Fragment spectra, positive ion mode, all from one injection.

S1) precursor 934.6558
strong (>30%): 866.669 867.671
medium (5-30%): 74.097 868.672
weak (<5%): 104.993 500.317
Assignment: No annotation. It comes off at 768 s.

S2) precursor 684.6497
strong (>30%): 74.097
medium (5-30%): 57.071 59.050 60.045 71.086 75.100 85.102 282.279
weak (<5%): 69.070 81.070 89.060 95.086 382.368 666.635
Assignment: Fragments: 74.097 C4H12N+, 60.045 C2H6NO+, 59.050 C3H7O+, 57.071 C4H9+. The ion is C42H86NO5+. (p = 0.99). It comes off at 778 s.

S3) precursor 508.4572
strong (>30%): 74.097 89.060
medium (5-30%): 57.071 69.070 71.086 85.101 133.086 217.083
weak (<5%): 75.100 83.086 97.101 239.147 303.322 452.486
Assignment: Main product ions: 85.101 C6H13+, 71.086 C5H11+, 69.070 C5H9+, 57.071 C4H9+. The ion is C28H62NO6+. Class: Organooxygen compounds. (p = 0.97). It comes off at 663 s.

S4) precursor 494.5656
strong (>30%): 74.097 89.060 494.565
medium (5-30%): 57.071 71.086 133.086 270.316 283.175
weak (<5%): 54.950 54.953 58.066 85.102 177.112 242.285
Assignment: Main product ions: 74.097 C4H12N+, 57.071 C4H9+. The ion is C34H72N+. Class: Organonitrogen compounds. (p = 0.97). It comes off at 795 s.

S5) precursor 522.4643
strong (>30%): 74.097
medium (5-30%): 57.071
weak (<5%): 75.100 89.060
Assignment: No annotation. It comes off at 703 s.

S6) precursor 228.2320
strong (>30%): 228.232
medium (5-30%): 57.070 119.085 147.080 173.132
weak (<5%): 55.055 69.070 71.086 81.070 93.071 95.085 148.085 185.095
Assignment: Peaks explained: 93.071 C7H9+, 57.070 C4H9+. The ion is C14H30NO+. (p = 0.98). It comes off at 903 s.

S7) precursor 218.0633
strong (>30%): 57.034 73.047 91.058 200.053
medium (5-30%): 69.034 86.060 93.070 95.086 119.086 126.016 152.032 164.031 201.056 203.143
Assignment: The ion is C6H13NNaO6+. This ion alone may not settle the call. (p = 0.98). It comes off at 862 s.

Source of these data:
MS platform: Q Exactive HF
Run type: blank
Title: Tuebingen Forest Soil Meta-Metabolome
Accession: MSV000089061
